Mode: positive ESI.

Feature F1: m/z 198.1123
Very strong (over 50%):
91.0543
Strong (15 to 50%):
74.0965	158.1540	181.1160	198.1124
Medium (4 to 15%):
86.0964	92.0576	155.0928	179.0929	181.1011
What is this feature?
Peaks explained: 91.0543 C7H7+, 86.0964 C5H12N+, 74.0965 C4H12N+. Ion formula C10H16NO3+; adduct and structure open. Retention time: 11.1 min.
Chance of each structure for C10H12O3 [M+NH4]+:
  Ethyl (R)-(-)-mandelate, CCOC(=O)C(O)c1ccccc1, p=0.11
  benzyl lactate, CC(O)C(=O)OCc1ccccc1, p=0.06
  something else, p=0.83

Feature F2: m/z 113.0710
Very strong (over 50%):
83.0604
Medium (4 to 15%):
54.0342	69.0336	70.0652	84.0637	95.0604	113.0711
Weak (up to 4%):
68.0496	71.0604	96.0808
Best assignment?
Main product ions: 83.0604 C4H7N2+, 54.0342 C3H4N+. Ion formula C5H9N2O+; adduct and structure open. Retention time: 11.2 min.

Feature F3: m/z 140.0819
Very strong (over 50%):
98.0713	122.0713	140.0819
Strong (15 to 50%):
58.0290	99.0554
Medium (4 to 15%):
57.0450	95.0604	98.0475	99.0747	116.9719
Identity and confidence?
Fragment formulas: 122.0713 C6H8N3+, 98.0713 C4H8N3+. Ion formula C6H10N3O+; adduct and structure open. Retention time: 11.3 min.

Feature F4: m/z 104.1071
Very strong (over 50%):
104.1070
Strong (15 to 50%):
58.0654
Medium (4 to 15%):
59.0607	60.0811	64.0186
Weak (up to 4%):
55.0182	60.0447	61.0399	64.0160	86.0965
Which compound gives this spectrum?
Assigned ions: 60.0811 C3H10N+, 60.0447 C2H6NO+, 58.0654 C3H8N+. Ion formula C5H14NO+; adduct and structure open. Retention time: 11.3 min.

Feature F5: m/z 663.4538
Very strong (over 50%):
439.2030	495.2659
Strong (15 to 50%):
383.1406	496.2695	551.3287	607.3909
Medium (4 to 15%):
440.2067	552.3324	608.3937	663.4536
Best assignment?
Peaks explained: 551.3287 C34H48O4P+, 495.2659 C30H40O4P+, 439.2030 C26H32O4P+. [M+H]+, C42H63O4P, CC(C)(C)c1ccc(OP(=O)(Oc2ccc(C(C)(C)C)cc2C(C)(C)C)Oc2ccc(C(C)(C)C)cc2C(C)(C)C)c(C(C)(C)C)c1, Tris(2,4-di-tert-butylphenyl)phosphate [level 2] Stereochemistry is not determined. Retention time: 11.3 min.

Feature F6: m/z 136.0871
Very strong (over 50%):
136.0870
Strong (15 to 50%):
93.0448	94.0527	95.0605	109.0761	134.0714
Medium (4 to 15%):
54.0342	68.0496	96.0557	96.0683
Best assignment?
Fragment formulas: 109.0761 C6H9N2+, 95.0605 C5H7N2+. Ion formula C7H10N3+; adduct and structure open. Retention time: 11.4 min.

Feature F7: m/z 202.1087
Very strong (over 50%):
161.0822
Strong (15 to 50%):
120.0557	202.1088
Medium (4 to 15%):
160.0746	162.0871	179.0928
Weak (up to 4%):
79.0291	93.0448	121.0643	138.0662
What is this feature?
Main product ions: 161.0822 C8H9N4+, 120.0557 C6H6N3+. Ion formula C10H12N5+; adduct and structure open. Retention time: 11.5 min.

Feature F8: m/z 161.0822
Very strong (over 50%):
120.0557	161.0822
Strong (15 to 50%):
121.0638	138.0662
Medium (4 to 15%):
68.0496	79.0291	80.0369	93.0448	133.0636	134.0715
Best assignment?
Assigned ions: 120.0557 C6H6N3+, 79.0291 C4H3N2+. Ion formula C8H9N4+; adduct and structure open. Retention time: 11.7 min.

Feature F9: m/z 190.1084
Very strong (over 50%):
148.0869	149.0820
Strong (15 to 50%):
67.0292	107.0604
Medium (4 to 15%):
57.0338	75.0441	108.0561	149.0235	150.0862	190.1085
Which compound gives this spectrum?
Ion formula C9H12N5+; adduct and structure open. Retention time: 11.7 min.

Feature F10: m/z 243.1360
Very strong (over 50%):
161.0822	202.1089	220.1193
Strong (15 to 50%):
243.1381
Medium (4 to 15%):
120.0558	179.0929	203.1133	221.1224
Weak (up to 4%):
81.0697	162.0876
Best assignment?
Ion formula C12H15N6+; adduct and structure open. Another ion of the same compound would help confirm this. Retention time: 11.8 min.

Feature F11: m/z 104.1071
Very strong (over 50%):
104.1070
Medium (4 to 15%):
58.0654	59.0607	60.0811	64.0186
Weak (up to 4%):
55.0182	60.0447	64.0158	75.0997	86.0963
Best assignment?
Fragment formulas: 86.0963 C5H12N+, 60.0811 C3H10N+, 60.0447 C2H6NO+, 58.0654 C3H8N+. Ion formula C5H14NO+; adduct and structure open. Retention time: 11.9 min.

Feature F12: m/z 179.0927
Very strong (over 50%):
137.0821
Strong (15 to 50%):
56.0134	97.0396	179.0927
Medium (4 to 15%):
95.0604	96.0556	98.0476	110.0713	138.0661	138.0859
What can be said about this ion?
Fragments: 138.0661 C6H8N3O+, 137.0821 C6H9N4+, 97.0396 C4H5N2O+, 96.0556 C4H6N3+, 95.0604 C5H7N2+, 56.0134 C2H2NO+. Ion formula C8H11N4O+; adduct and structure open. Retention time: 11.9 min.

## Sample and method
Organism: Baboon
Acquired on: Q Exactive
Study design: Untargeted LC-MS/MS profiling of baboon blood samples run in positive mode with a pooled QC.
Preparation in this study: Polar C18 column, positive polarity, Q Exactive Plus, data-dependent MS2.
Material: blood
Method: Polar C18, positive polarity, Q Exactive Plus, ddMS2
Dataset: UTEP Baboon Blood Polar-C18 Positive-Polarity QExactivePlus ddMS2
